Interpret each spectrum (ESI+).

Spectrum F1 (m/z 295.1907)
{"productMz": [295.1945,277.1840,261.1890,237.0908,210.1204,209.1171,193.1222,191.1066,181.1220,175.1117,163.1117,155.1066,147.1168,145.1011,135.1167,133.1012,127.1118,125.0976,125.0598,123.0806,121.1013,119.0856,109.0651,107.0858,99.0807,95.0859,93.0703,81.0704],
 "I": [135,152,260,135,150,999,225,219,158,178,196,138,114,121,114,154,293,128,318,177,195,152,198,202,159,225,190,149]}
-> Ion formula C17H27O4+; adduct and structure open. Estimated probability 1.00. Eluted at 212 s.
Assigned peaks: m/z 81.0704 C6H9+; m/z 93.0703 C7H9+; m/z 95.0859 C7H11+; m/z 99.0807 C6H11O+; m/z 107.0858 C8H11+; m/z 109.0651 C7H9O+; m/z 119.0856 C9H11+; m/z 121.1013 C9H13+; m/z 125.0598 C7H9O2+; m/z 127.1118 C8H15O+; m/z 133.1012 C10H13+; m/z 135.1167 C10H15+; m/z 145.1011 C11H13+; m/z 147.1168 C11H15+; m/z 155.1066 C9H15O2+; m/z 163.1117 C11H15O+; m/z 175.1117 C12H15O+; m/z 181.1220 C11H17O2+; m/z 191.1066 C12H15O2+; m/z 193.1222 C12H17O2+; m/z 209.1171 C12H17O3+ (loss of C5H10O)

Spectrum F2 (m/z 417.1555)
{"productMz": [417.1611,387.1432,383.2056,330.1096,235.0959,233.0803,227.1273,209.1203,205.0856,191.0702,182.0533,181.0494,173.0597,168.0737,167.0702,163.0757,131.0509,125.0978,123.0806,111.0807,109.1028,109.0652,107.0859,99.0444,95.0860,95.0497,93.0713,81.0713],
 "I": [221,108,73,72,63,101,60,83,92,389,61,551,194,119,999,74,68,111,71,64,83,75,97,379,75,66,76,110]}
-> Ion formula C22H25O8+; adduct and structure open. Estimated probability 0.96. Eluted at 215 s.
Assigned peaks: m/z 95.0497 C6H7O+; m/z 95.0860 C7H11+; m/z 99.0444 C5H7O2+; m/z 107.0859 C8H11+; m/z 109.0652 C7H9O+; m/z 111.0807 C7H11O+; m/z 163.0757 C10H11O2+; m/z 167.0702 C9H11O3+; m/z 173.0597 C11H9O2+; m/z 181.0494 C9H9O4+; m/z 191.0702 C11H11O3+; m/z 205.0856 C12H13O3+; m/z 227.1273 C12H19O4+; m/z 233.0803 C13H13O4+; m/z 235.0959 C13H15O4+; m/z 387.1432 C21H23O7+ (loss of CH2O)

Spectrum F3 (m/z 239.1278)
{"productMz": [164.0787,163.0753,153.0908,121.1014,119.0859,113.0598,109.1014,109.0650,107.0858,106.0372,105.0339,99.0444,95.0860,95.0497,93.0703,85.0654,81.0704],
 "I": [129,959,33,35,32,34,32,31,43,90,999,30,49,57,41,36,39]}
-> Likely formula C13H18O4 ([M+H]+, ion C13H19O4+). Estimated probability 0.95. Eluted at 219 s.
Assigned peaks: m/z 93.0703 C7H9+; m/z 95.0497 C6H7O+; m/z 95.0860 C7H11+; m/z 105.0339 C7H5O+; m/z 107.0858 C8H11+; m/z 163.0753 C10H11O2+ (loss of C3H8O2)

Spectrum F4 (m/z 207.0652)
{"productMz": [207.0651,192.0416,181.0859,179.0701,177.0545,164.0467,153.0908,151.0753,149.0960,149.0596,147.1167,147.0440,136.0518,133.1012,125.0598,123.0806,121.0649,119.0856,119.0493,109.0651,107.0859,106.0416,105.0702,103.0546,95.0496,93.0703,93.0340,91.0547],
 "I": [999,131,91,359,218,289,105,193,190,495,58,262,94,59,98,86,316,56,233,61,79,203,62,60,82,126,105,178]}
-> Ion formula C11H11O4+; adduct and structure open. Estimated probability 1.00. Eluted at 219 s.
Assigned peaks: m/z 91.0547 C7H7+; m/z 93.0340 C6H5O+; m/z 93.0703 C7H9+; m/z 95.0496 C6H7O+; m/z 103.0546 C8H7+; m/z 105.0702 C8H9+; m/z 106.0416 C7H6O+•; m/z 107.0859 C8H11+ (loss of C3O4); m/z 109.0651 C7H9O+ (loss of C4H2O3); m/z 119.0493 C8H7O+ (loss of C3H4O3); m/z 119.0856 C9H11+ (loss of C2O4); m/z 121.0649 C8H9O+ (loss of C3H2O3); m/z 125.0598 C7H9O2+ (loss of C4H2O2); m/z 136.0518 C8H8O2+•; m/z 147.0440 C9H7O2+ (loss of C2H4O2); m/z 149.0596 C9H9O2+ (loss of C2H2O2); m/z 151.0753 C9H11O2+ (loss of C2O2); m/z 164.0467 C9H8O3+•; m/z 177.0545 C10H9O3+ (loss of CH2O); m/z 179.0701 C10H11O3+ (loss of CO); m/z 192.0416 C10H8O4+•; m/z 207.0651 precursor

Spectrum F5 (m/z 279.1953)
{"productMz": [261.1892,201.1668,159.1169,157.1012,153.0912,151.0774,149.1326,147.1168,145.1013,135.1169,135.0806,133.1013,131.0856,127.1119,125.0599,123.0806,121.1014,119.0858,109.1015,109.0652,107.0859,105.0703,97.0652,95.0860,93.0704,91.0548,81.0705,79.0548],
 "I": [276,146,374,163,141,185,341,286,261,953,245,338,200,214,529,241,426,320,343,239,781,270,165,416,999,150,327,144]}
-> Ion formula C17H27O3+; adduct and structure open. Estimated probability 1.00. Eluted at 221 s.
Assigned peaks: m/z 79.0548 C6H7+; m/z 81.0705 C6H9+; m/z 91.0548 C7H7+; m/z 93.0704 C7H9+; m/z 95.0860 C7H11+; m/z 97.0652 C6H9O+; m/z 105.0703 C8H9+; m/z 107.0859 C8H11+; m/z 109.0652 C7H9O+; m/z 109.1015 C8H13+; m/z 119.0858 C9H11+; m/z 121.1014 C9H13+; m/z 125.0599 C7H9O2+; m/z 127.1119 C8H15O+; m/z 131.0856 C10H11+; m/z 133.1013 C10H13+; m/z 135.0806 C9H11O+; m/z 135.1169 C10H15+; m/z 145.1013 C11H13+; m/z 147.1168 C11H15+; m/z 149.1326 C11H17+; m/z 153.0912 C9H13O2+; m/z 159.1169 C12H15+

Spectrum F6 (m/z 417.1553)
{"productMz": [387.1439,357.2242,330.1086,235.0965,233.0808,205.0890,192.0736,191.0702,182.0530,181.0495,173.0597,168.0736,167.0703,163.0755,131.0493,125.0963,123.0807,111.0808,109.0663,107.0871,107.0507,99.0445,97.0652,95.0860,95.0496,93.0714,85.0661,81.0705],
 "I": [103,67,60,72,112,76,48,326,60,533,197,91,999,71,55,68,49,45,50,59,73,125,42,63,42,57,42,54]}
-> Ion formula C22H25O8+; adduct and structure open. Estimated probability 0.96. Eluted at 223 s.
Assigned peaks: m/z 81.0705 C6H9+; m/z 95.0496 C6H7O+; m/z 95.0860 C7H11+; m/z 97.0652 C6H9O+; m/z 99.0445 C5H7O2+; m/z 111.0808 C7H11O+; m/z 131.0493 C9H7O+; m/z 163.0755 C10H11O2+; m/z 167.0703 C9H11O3+; m/z 173.0597 C11H9O2+; m/z 181.0495 C9H9O4+; m/z 191.0702 C11H11O3+; m/z 233.0808 C13H13O4+; m/z 235.0965 C13H15O4+; m/z 387.1439 C21H23O7+ (loss of CH2O)

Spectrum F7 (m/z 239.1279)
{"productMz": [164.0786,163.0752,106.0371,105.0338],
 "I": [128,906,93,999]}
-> Likely formula C13H18O4 ([M+H]+, ion C13H19O4+). Estimated probability 0.97. Eluted at 224 s.
Assigned peaks: m/z 105.0338 C7H5O+; m/z 163.0752 C10H11O2+ (loss of C3H8O2)

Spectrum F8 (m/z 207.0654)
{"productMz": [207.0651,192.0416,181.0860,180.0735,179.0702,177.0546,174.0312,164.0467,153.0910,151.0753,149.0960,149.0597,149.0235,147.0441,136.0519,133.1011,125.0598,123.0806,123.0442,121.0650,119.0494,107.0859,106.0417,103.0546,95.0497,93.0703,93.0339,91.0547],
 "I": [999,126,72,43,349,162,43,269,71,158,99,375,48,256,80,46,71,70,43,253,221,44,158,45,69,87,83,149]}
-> Ion formula C11H11O4+; adduct and structure open. Estimated probability 1.00. Eluted at 225 s.
Assigned peaks: m/z 91.0547 C7H7+; m/z 93.0339 C6H5O+; m/z 93.0703 C7H9+; m/z 95.0497 C6H7O+; m/z 103.0546 C8H7+; m/z 106.0417 C7H6O+•; m/z 107.0859 C8H11+ (loss of C3O4); m/z 119.0494 C8H7O+ (loss of C3H4O3); m/z 121.0650 C8H9O+ (loss of C3H2O3); m/z 123.0442 C7H7O2+ (loss of C4H4O2); m/z 125.0598 C7H9O2+ (loss of C4H2O2); m/z 136.0519 C8H8O2+•; m/z 147.0441 C9H7O2+ (loss of C2H4O2); m/z 149.0235 C8H5O3+ (loss of C3H6O); m/z 149.0597 C9H9O2+ (loss of C2H2O2); m/z 151.0753 C9H11O2+ (loss of C2O2); m/z 164.0467 C9H8O3+•; m/z 174.0312 C10H6O3+•; m/z 177.0546 C10H9O3+ (loss of CH2O); m/z 179.0702 C10H11O3+ (loss of CO); m/z 192.0416 C10H8O4+•; m/z 207.0651 precursor

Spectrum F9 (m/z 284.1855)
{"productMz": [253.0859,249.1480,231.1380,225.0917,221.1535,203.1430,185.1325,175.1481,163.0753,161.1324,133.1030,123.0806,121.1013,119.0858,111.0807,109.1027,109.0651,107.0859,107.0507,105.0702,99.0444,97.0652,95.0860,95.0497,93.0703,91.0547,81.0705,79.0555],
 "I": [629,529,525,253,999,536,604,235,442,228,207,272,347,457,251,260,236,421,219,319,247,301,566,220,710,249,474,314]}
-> Likely formula C15H22O4 ([M+NH4]+, ion C15H26NO4+). Estimated probability 0.94. Eluted at 225 s.
Assigned peaks: m/z 81.0705 C6H9+; m/z 91.0547 C7H7+; m/z 93.0703 C7H9+; m/z 95.0497 C6H7O+; m/z 95.0860 C7H11+; m/z 97.0652 C6H9O+; m/z 99.0444 C5H7O2+; m/z 105.0702 C8H9+; m/z 107.0859 C8H11+; m/z 109.0651 C7H9O+; m/z 111.0807 C7H11O+; m/z 119.0858 C9H11+; m/z 121.1013 C9H13+; m/z 161.1324 C12H17+; m/z 175.1481 C13H19+; m/z 185.1325 C14H17+ (loss of CH9NO4); m/z 203.1430 C14H19O+ (loss of CH7NO3); m/z 221.1535 C14H21O2+ (loss of CH5NO2); m/z 231.1380 C15H19O2+ (loss of 2 H2O + NH3); m/z 249.1480 C15H21O3+ (loss of H2O + NH3)

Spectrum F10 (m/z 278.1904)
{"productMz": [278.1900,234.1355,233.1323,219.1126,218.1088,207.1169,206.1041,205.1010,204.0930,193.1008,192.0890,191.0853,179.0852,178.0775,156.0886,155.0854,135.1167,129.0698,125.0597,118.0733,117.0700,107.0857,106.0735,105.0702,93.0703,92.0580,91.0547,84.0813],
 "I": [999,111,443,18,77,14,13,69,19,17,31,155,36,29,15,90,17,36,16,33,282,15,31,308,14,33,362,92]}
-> Ion formula C20H24N+; adduct and structure open. Estimated probability 1.00. Eluted at 226 s.
Assigned peaks: m/z 84.0813 C5H10N+; m/z 91.0547 C7H7+; m/z 105.0702 C8H9+; m/z 117.0700 C9H9+; m/z 129.0698 C10H9+; m/z 155.0854 C12H11+; m/z 179.0852 C14H11+ (loss of C6H13N); m/z 191.0853 C15H11+ (loss of C5H13N); m/z 205.1010 C16H13+ (loss of C4H11N); m/z 218.1088 C17H14+•; m/z 233.1323 C18H17+ (loss of C2H7N); m/z 278.1900 precursor

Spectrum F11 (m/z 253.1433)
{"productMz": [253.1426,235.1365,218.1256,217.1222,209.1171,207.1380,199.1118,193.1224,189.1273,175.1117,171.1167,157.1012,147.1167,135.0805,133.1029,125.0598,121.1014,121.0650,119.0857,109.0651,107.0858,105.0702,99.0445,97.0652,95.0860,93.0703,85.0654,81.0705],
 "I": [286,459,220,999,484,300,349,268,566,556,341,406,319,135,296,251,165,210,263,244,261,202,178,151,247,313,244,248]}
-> Ion formula C14H21O4+; adduct and structure open. Estimated probability 1.00. Eluted at 228 s.
Assigned peaks: m/z 81.0705 C6H9+; m/z 85.0654 C5H9O+; m/z 93.0703 C7H9+; m/z 95.0860 C7H11+; m/z 97.0652 C6H9O+; m/z 99.0445 C5H7O2+; m/z 105.0702 C8H9+; m/z 107.0858 C8H11+; m/z 109.0651 C7H9O+; m/z 119.0857 C9H11+; m/z 121.0650 C8H9O+; m/z 121.1014 C9H13+; m/z 125.0598 C7H9O2+; m/z 135.0805 C9H11O+; m/z 147.1167 C11H15+; m/z 157.1012 C12H13+ (loss of C2H8O4); m/z 171.1167 C13H15+ (loss of CH6O4); m/z 175.1117 C12H15O+ (loss of C2H6O3); m/z 189.1273 C13H17O+ (loss of CH2O2 + H2O); m/z 193.1224 C12H17O2+ (loss of C2H4O2); m/z 199.1118 C14H15O+ (loss of 3 H2O); m/z 207.1380 C13H19O2+ (loss of CH2O2); m/z 209.1171 C12H17O3+ (loss of C2H4O); m/z 217.1222 C14H17O2+ (loss of 2 H2O); m/z 253.1426 precursor

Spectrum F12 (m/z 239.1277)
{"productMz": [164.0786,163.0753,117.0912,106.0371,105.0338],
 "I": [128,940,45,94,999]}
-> Likely formula C13H18O4 ([M+H]+, ion C13H19O4+). Class: Benzene and substituted derivatives. Estimated probability 0.97. Eluted at 230 s.
Assigned peaks: m/z 105.0338 C7H5O+; m/z 117.0912 C6H13O2+; m/z 163.0753 C10H11O2+ (loss of C3H8O2)

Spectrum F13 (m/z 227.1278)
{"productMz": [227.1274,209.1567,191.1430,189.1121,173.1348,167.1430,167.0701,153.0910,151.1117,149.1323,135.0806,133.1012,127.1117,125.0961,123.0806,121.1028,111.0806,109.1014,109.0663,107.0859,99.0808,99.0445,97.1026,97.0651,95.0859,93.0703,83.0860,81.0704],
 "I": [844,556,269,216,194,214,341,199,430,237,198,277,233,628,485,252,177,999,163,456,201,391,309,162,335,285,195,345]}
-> Ion formula C12H19O4+; adduct and structure open. Possibly formed in the source. Estimated probability 0.99. Eluted at 231 s.
Assigned peaks: m/z 81.0704 C6H9+; m/z 83.0860 C6H11+; m/z 93.0703 C7H9+; m/z 95.0859 C7H11+; m/z 97.0651 C6H9O+; m/z 99.0445 C5H7O2+; m/z 99.0808 C6H11O+; m/z 107.0859 C8H11+; m/z 109.1014 C8H13+; m/z 111.0806 C7H11O+; m/z 127.1117 C8H15O+; m/z 133.1012 C10H13+ (loss of C2H6O4); m/z 135.0806 C9H11O+ (loss of C3H8O3); m/z 149.1323 C11H17+ (loss of CH2O4); m/z 151.1117 C10H15O+ (loss of C2H4O3); m/z 153.0910 C9H13O2+ (loss of C3H6O2); m/z 167.0701 C9H11O3+ (loss of C3H8O); m/z 189.1121 C9H17O4+ (loss of C3H2); m/z 227.1274 precursor

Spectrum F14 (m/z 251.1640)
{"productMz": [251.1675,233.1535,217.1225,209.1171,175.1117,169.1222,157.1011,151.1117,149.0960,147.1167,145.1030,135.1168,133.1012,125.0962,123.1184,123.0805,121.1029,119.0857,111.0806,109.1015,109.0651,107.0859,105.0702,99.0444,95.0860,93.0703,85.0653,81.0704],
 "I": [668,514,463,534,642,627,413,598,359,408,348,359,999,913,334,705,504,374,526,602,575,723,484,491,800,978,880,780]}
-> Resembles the [M+H-2H2O]+ spectrum of 5-hydroxyculmorin (CC1(C)C(O)CCC2(C)C3C(O)CC2(C)C(O)C31, m/z 219.1743); the precursor differs by +O2. Ion formula C15H23O3+. The scaffold is a hypothesis. Eluted at 231 s.
Assigned peaks: m/z 81.0704 C6H9+; m/z 85.0653 C5H9O+; m/z 93.0703 C7H9+; m/z 95.0860 C7H11+; m/z 99.0444 C5H7O2+; m/z 105.0702 C8H9+; m/z 107.0859 C8H11+; m/z 109.0651 C7H9O+; m/z 109.1015 C8H13+; m/z 111.0806 C7H11O+; m/z 119.0857 C9H11+; m/z 133.1012 C10H13+; m/z 135.1168 C10H15+; m/z 147.1167 C11H15+; m/z 149.0960 C10H13O+; m/z 169.1222 C10H17O2+ (loss of C5H6O); m/z 209.1171 C12H17O3+ (loss of C3H6); m/z 233.1535 C15H21O2+ (loss of H2O); m/z 251.1675 precursor

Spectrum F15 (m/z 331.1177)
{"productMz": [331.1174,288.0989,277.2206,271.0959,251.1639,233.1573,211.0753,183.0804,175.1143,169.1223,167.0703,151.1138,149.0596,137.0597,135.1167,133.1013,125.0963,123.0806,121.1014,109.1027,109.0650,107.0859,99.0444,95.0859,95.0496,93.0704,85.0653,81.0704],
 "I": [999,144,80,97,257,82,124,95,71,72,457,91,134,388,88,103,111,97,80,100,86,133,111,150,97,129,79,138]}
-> Ion formula C18H19O6+; adduct and structure open. Estimated probability 0.97. Eluted at 232 s.
Assigned peaks: m/z 81.0704 C6H9+; m/z 85.0653 C5H9O+; m/z 93.0704 C7H9+; m/z 95.0496 C6H7O+; m/z 95.0859 C7H11+; m/z 99.0444 C5H7O2+; m/z 107.0859 C8H11+; m/z 109.0650 C7H9O+; m/z 121.1014 C9H13+; m/z 133.1013 C10H13+; m/z 135.1167 C10H15+; m/z 137.0597 C8H9O2+; m/z 149.0596 C9H9O2+; m/z 167.0703 C9H11O3+; m/z 183.0804 C13H11O+; m/z 211.0753 C14H11O2+; m/z 271.0959 C16H15O4+ (loss of C2H4O2); m/z 288.0989 C16H16O5+•; m/z 331.1174 precursor

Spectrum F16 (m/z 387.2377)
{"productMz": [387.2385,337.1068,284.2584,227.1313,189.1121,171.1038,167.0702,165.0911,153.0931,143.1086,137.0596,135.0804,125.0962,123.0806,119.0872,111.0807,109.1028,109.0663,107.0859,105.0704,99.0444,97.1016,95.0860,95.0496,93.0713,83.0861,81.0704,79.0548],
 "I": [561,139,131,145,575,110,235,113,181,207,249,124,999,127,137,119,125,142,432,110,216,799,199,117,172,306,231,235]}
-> Ion formula C20H35O7+; adduct and structure open. Estimated probability 0.97. Eluted at 234 s.
Assigned peaks: m/z 79.0548 C6H7+; m/z 81.0704 C6H9+; m/z 83.0861 C6H11+; m/z 95.0496 C6H7O+; m/z 95.0860 C7H11+; m/z 97.1016 C7H13+; m/z 99.0444 C5H7O2+; m/z 105.0704 C8H9+; m/z 107.0859 C8H11+; m/z 111.0807 C7H11O+; m/z 135.0804 C9H11O+; m/z 137.0596 C8H9O2+; m/z 165.0911 C10H13O2+; m/z 167.0702 C9H11O3+; m/z 189.1121 C9H17O4+; m/z 387.2385 precursor

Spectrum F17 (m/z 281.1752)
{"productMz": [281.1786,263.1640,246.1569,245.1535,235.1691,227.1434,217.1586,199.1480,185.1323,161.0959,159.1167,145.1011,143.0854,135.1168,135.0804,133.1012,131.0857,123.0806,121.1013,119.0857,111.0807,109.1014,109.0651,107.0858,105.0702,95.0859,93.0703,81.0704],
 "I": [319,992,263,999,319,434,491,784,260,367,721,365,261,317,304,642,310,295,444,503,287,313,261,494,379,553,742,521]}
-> Level 3: related to the [M+H]+ ion of ilicic acid, C=C(C(=O)O)C1CCC2(C)CCCC(C)(O)C2C1, with +CO (+27.9949 Da). Ion C16H25O4+, neutral C16H24O4. The formula is firmer than the structure. Eluted at 236 s.
Assigned peaks: m/z 81.0704 C6H9+; m/z 93.0703 C7H9+; m/z 95.0859 C7H11+; m/z 105.0702 C8H9+; m/z 107.0858 C8H11+; m/z 109.0651 C7H9O+; m/z 109.1014 C8H13+; m/z 119.0857 C9H11+; m/z 121.1013 C9H13+; m/z 131.0857 C10H11+; m/z 133.1012 C10H13+; m/z 135.0804 C9H11O+; m/z 135.1168 C10H15+; m/z 143.0854 C11H11+; m/z 145.1011 C11H13+; m/z 159.1167 C12H15+; m/z 161.0959 C11H13O+; m/z 199.1480 C15H19+ (loss of CH6O4); m/z 217.1586 C15H21O+ (loss of CH2O2 + H2O); m/z 227.1434 C16H19O+ (loss of 3 H2O); m/z 235.1691 C15H23O2+ (loss of CH2O2); m/z 245.1535 C16H21O2+ (loss of 2 H2O); m/z 263.1640 C16H23O3+ (loss of H2O)

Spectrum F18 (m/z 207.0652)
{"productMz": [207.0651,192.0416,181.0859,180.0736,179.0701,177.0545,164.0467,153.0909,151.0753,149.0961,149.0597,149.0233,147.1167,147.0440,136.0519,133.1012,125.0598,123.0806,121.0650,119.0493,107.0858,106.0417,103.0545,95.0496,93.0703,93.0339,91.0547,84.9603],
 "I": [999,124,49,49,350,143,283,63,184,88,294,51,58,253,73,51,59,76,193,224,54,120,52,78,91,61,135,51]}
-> Ion formula C11H11O4+; adduct and structure open. Estimated probability 1.00. Eluted at 237 s.
Assigned peaks: m/z 91.0547 C7H7+; m/z 93.0339 C6H5O+; m/z 93.0703 C7H9+; m/z 95.0496 C6H7O+; m/z 103.0545 C8H7+; m/z 106.0417 C7H6O+•; m/z 107.0858 C8H11+ (loss of C3O4); m/z 119.0493 C8H7O+ (loss of C3H4O3); m/z 121.0650 C8H9O+ (loss of C3H2O3); m/z 125.0598 C7H9O2+ (loss of C4H2O2); m/z 136.0519 C8H8O2+•; m/z 147.0440 C9H7O2+ (loss of C2H4O2); m/z 149.0233 C8H5O3+ (loss of C3H6O); m/z 149.0597 C9H9O2+ (loss of C2H2O2); m/z 151.0753 C9H11O2+ (loss of C2O2); m/z 164.0467 C9H8O3+•; m/z 177.0545 C10H9O3+ (loss of CH2O); m/z 179.0701 C10H11O3+ (loss of CO); m/z 192.0416 C10H8O4+•; m/z 207.0651 precursor

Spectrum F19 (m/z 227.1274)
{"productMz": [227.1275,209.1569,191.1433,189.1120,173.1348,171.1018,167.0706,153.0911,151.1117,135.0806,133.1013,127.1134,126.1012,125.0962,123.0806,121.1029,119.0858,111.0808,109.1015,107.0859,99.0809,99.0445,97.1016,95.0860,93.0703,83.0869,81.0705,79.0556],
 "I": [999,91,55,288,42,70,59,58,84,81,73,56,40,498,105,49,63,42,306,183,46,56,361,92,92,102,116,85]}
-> Ion formula C12H19O4+; adduct and structure open. Possibly formed in the source. Estimated probability 0.99. Eluted at 239 s.
Assigned peaks: m/z 81.0705 C6H9+; m/z 93.0703 C7H9+; m/z 95.0860 C7H11+; m/z 97.1016 C7H13+; m/z 99.0445 C5H7O2+; m/z 99.0809 C6H11O+; m/z 107.0859 C8H11+; m/z 109.1015 C8H13+; m/z 111.0808 C7H11O+; m/z 119.0858 C9H11+; m/z 133.1013 C10H13+ (loss of C2H6O4); m/z 135.0806 C9H11O+ (loss of C3H8O3); m/z 151.1117 C10H15O+ (loss of C2H4O3); m/z 153.0911 C9H13O2+ (loss of C3H6O2); m/z 167.0706 C9H11O3+ (loss of C3H8O); m/z 171.1018 C9H15O3+ (loss of C3H4O); m/z 189.1120 C9H17O4+ (loss of C3H2); m/z 227.1275 precursor

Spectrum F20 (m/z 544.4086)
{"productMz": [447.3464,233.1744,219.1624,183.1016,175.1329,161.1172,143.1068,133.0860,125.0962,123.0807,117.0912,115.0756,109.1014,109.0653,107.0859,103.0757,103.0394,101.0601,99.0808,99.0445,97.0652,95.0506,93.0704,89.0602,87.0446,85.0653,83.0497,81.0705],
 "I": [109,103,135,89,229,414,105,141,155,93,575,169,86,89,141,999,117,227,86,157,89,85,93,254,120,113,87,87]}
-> Likely formula C26H54O10 ([M+NH4]+, ion C26H58NO10+). Estimated probability 0.90. Eluted at 240 s.
Assigned peaks: m/z 81.0705 C6H9+; m/z 83.0497 C5H7O+; m/z 85.0653 C5H9O+; m/z 87.0446 C4H7O2+; m/z 89.0602 C4H9O2+; m/z 93.0704 C7H9+; m/z 97.0652 C6H9O+; m/z 99.0445 C5H7O2+; m/z 99.0808 C6H11O+; m/z 101.0601 C5H9O2+; m/z 103.0394 C4H7O3+; m/z 103.0757 C5H11O2+; m/z 107.0859 C8H11+; m/z 109.0653 C7H9O+; m/z 109.1014 C8H13+; m/z 115.0756 C6H11O2+; m/z 117.0912 C6H13O2+; m/z 133.0860 C6H13O3+; m/z 143.1068 C8H15O2+; m/z 161.1172 C8H17O3+; m/z 175.1329 C9H19O3+; m/z 183.1016 C10H15O3+; m/z 219.1624 C14H21NO+•; m/z 233.1744 C12H25O4+
Possible structures for C26H54O10 [M+NH4]+ (probability): 15% CC(O)COC(C)COC(C)COC(C)COC(C)COC(C)COC(C)COC(C)COCCO (in silico); 5% CCOCC(O)COC(C)COC(C)COC(C)COC(C)COC(C)COC(C)COC(C)CO; 5% CC(CO)OCC(C)OCC(C)OCC(C)OCC(C)OCC(C)OCC(C)OCC(C)OCCO (in silico); 75% none of these

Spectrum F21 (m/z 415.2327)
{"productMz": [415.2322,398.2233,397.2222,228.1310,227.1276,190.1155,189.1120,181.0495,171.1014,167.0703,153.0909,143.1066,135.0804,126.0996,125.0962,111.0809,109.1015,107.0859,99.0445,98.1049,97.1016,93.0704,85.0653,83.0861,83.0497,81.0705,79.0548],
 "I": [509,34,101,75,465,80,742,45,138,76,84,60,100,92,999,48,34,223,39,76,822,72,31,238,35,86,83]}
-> Ion formula C21H35O8+; adduct and structure open. Estimated probability 0.94. Eluted at 243 s.
Assigned peaks: m/z 79.0548 C6H7+; m/z 81.0705 C6H9+; m/z 83.0861 C6H11+; m/z 93.0704 C7H9+; m/z 97.1016 C7H13+; m/z 107.0859 C8H11+; m/z 111.0809 C7H11O+; m/z 135.0804 C9H11O+; m/z 143.1066 C8H15O2+; m/z 153.0909 C9H13O2+; m/z 167.0703 C9H11O3+; m/z 171.1014 C9H15O3+; m/z 181.0495 C9H9O4+; m/z 189.1120 C9H17O4+; m/z 227.1276 C12H19O4+; m/z 397.2222 C21H33O7+ (loss of H2O); m/z 415.2322 precursor

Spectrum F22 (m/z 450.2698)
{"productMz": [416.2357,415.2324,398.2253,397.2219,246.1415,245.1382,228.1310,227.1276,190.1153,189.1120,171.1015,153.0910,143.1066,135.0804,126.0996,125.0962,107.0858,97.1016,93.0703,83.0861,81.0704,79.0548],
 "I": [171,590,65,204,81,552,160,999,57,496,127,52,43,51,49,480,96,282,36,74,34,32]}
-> Best ion formula, uncertain: C21H40NO9+. Eluted at 244 s.
Assigned peaks: m/z 83.0861 C6H11+; m/z 97.1016 C7H13+; m/z 107.0858 C8H11+; m/z 135.0804 C9H11O+; m/z 143.1066 C8H15O2+; m/z 153.0910 C9H13O2+; m/z 171.1015 C9H15O3+; m/z 189.1120 C9H17O4+; m/z 227.1276 C12H19O4+; m/z 245.1382 C12H21O5+; m/z 397.2219 C21H33O7+ (loss of 2 H2O + NH3); m/z 415.2324 C21H35O8+ (loss of H2O + NH3)

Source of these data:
Listed for the study as a whole: Homo sapiens, environmental samples
Mass spectrometer: Orbitrap (Q-Exactive)
Preparation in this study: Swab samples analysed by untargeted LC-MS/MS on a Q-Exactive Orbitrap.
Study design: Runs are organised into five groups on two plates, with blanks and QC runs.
Material: swab
Accession: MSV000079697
